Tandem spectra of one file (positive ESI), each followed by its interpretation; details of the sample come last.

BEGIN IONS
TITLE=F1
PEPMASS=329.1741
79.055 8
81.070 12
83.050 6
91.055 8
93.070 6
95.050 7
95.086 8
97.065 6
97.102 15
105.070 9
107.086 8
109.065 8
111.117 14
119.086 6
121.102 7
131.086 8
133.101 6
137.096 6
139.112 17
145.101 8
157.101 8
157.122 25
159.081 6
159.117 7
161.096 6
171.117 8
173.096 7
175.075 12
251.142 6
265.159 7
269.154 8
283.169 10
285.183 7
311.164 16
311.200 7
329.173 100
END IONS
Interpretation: Unknown. Observed at 522 s.

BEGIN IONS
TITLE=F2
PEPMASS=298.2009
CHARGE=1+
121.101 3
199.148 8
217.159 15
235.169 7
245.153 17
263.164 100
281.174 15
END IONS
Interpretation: Peaks explained: 281.174 C16H25O4+, 263.164 C16H23O3+, 245.153 C16H21O2+, 217.159 C15H21O+. Level 3: related to the [M+NH4]+ ion of Isolactarorufin, CC1(C)CC2C(C1)C(C)(O)C13CC1(COC3=O)C2O, with +CH2 (+14.0157 Da). 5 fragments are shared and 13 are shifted. Formula C16H24O4, [M+NH4]+. The link is tentative. Observed at 525 s.

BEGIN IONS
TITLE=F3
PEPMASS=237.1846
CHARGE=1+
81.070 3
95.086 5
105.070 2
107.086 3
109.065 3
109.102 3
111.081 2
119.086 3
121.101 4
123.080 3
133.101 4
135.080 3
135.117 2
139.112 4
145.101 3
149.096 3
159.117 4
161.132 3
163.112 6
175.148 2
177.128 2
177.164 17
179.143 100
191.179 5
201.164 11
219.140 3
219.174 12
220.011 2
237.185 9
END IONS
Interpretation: Peaks explained: 219.174 C15H23O+, 201.164 C15H21+, 179.143 C12H19O+, 177.164 C13H21+. The ion is C15H25O2+. Observed at 514 s.

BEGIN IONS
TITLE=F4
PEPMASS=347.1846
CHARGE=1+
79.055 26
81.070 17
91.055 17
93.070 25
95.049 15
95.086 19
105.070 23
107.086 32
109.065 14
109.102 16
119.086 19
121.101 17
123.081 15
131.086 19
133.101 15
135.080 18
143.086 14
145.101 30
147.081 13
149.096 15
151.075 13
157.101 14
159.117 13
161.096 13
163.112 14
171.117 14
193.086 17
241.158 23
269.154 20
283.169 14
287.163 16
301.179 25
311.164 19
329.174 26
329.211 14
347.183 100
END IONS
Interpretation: No annotation. Observed at 520 s.

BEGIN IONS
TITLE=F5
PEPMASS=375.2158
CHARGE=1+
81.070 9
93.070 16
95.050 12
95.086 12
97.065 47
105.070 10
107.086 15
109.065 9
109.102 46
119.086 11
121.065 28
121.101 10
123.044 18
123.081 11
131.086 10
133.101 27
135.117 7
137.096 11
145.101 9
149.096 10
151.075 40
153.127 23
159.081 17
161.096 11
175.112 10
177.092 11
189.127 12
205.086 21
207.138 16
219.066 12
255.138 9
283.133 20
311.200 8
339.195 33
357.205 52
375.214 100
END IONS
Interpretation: No confident match or formula. Observed at 508 s.

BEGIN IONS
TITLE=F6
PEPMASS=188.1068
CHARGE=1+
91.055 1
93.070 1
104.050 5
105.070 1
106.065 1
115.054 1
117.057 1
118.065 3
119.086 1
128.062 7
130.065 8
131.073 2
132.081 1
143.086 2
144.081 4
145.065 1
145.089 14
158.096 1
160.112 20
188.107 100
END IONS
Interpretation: The ion is C12H14NO+. Observed at 516 s.

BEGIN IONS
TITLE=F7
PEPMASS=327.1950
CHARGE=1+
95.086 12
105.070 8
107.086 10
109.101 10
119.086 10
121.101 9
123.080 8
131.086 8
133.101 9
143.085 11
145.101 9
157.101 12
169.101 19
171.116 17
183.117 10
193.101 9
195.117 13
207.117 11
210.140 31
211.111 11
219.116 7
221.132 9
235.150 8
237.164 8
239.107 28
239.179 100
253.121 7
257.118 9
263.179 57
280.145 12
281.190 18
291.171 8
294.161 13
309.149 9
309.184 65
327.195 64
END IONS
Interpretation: Fragment formulas: 281.190 C20H25O+, 263.179 C20H23+, 239.179 C18H23+, 239.107 C16H15O2+, 171.116 C13H15+, 169.101 C13H13+. The ion is C21H27O3+. Observed at 533 s.

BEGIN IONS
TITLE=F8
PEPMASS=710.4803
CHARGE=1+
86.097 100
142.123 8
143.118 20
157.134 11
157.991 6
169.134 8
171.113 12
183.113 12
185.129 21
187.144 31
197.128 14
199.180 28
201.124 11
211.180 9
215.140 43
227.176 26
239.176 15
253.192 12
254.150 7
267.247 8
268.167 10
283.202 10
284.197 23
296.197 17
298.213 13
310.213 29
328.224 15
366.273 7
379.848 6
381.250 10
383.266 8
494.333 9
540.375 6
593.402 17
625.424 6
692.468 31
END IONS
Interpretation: Assigned ions: 310.213 C16H28N3O3+, 227.176 C12H23N2O2+, 215.140 C10H19N2O3+, 199.180 C11H23N2O+, 187.144 C9H19N2O2+, 86.097 C5H12N+. C35H64N7O8+; most likely C35H63N7O8 as [M+H]+. No structure assigned. Class: Carboxylic acids and derivatives. Observed at 535 s.

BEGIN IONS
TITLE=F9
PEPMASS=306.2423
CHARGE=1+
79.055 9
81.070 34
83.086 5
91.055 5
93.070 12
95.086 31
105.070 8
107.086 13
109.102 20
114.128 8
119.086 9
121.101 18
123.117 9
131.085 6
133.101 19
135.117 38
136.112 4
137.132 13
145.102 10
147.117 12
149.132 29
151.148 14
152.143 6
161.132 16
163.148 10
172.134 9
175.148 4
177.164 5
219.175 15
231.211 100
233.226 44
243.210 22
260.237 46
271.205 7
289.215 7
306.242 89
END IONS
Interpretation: Peaks explained: 260.237 C18H30N+, 233.226 C17H29+, 231.211 C17H27+, 135.117 C10H15+, 95.086 C7H11+, 81.070 C6H9+. The ion is C19H32NO2+. Observed at 526 s.

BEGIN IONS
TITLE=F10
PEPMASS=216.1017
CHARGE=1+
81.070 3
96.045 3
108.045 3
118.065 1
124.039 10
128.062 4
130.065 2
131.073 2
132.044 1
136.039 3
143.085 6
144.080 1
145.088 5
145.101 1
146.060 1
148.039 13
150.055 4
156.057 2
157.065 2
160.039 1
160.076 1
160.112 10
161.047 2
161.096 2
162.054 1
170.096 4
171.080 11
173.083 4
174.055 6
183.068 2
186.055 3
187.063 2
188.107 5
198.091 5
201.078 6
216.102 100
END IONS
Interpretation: Main product ions: 174.055 C10H8NO2+, 171.080 C12H11O+, 160.112 C11H14N+, 148.039 C8H6NO2+, 143.085 C11H11+, 124.039 C6H6NO2+. The ion is C13H14NO2+. Observed at 531 s.

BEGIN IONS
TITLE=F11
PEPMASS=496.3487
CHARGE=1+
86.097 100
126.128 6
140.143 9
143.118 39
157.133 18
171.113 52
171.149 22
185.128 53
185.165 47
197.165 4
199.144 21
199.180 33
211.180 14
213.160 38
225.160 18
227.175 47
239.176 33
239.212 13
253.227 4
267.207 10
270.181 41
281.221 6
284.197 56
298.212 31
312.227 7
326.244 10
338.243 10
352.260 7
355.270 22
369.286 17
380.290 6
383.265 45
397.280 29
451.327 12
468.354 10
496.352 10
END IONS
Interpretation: Main product ions: 284.197 C14H26N3O3+, 185.128 C9H17N2O2+, 86.097 C5H12N+. C25H46N5O5+; most likely C25H45N5O5 as [M+H]+. No structure assigned. Class: Carboxylic acids and derivatives. Observed at 518 s.

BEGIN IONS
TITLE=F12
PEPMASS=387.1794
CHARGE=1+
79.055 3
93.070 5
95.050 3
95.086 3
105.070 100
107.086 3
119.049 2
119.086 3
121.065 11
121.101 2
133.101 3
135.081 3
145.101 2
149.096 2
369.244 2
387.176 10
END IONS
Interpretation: Fragments: 121.065 C8H9O+, 105.070 C8H9+, 93.070 C7H9+. The ion is C22H27O6+. Observed at 536 s.

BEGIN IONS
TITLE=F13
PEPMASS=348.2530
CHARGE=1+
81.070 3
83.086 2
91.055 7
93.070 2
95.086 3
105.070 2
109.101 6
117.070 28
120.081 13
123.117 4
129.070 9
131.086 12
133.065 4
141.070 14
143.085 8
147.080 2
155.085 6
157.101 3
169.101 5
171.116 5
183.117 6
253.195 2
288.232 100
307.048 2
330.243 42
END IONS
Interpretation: Fragments: 330.243 C21H32NO2+, 288.232 C19H30NO+, 141.070 C11H9+, 131.086 C10H11+, 120.081 C8H10N+, 117.070 C9H9+. The ion is C21H34NO3+. Observed at 532 s.

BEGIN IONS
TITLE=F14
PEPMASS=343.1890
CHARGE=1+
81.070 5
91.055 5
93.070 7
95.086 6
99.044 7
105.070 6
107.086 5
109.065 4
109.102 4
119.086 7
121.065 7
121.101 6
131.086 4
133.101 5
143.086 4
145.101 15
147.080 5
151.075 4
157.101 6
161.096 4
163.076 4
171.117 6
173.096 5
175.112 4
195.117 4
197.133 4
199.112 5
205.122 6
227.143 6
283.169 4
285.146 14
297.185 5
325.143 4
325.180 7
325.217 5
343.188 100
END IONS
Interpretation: The ion is C19H28NaO4+. This ion alone may not settle the call. Observed at 531 s.

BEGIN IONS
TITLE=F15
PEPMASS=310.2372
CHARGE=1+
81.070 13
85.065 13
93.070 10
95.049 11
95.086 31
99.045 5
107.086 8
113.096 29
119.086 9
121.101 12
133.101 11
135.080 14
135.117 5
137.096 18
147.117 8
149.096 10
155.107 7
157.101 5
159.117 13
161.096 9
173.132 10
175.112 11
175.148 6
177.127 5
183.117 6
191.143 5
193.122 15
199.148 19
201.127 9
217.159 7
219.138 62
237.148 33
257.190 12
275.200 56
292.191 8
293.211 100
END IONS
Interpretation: Fragments: 293.211 C18H29O3+, 275.200 C18H27O2+, 237.148 C14H21O3+, 199.148 C15H19+, 113.096 C7H13O+, 95.086 C7H11+. C18H32NO3+; most likely C18H28O3 as [M+NH4]+. No structure assigned. Observed at 513 s.

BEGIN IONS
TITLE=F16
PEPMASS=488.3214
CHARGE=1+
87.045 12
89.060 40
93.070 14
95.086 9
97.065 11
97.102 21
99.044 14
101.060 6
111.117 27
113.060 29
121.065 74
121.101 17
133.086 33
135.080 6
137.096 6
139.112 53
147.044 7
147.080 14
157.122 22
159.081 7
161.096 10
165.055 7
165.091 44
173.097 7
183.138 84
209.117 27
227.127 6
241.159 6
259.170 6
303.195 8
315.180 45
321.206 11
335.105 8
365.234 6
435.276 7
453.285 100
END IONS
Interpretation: Peaks explained: 453.285 C25H41O7+, 183.138 C11H19O2+. C25H46NO8+; most likely C25H42O8 as [M+NH4]+. No structure assigned. Observed at 529 s.

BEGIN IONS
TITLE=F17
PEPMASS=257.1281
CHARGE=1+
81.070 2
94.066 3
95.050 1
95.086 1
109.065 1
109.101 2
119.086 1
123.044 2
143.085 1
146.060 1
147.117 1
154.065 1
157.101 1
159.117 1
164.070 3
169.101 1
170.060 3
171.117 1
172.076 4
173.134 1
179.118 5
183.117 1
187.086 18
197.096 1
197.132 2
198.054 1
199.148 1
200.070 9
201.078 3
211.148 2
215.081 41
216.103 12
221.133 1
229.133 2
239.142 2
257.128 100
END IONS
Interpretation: Formula C15H16N2O2, ion [M+H]+. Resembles IPPD-Q (CC(C)NC1=CC(=O)C(Nc2ccccc2)=CC1=O) but not peak for peak; possibly an isomer. Observed at 527 s.

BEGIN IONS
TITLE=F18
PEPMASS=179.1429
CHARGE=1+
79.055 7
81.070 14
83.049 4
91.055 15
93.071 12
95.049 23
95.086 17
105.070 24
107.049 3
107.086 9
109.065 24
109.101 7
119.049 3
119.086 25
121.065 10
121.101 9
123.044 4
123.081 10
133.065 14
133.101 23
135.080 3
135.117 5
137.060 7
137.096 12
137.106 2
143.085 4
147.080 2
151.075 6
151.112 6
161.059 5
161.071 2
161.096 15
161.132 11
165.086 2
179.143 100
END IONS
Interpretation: Fragment formulas: 119.086 C9H11+, 109.065 C7H9O+, 105.070 C8H9+, 95.049 C6H7O+. The ion is C12H19O+. Observed at 514 s.

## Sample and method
Source given for the study: environmental samples
Mass spectrometer: Q Exactive
Preparation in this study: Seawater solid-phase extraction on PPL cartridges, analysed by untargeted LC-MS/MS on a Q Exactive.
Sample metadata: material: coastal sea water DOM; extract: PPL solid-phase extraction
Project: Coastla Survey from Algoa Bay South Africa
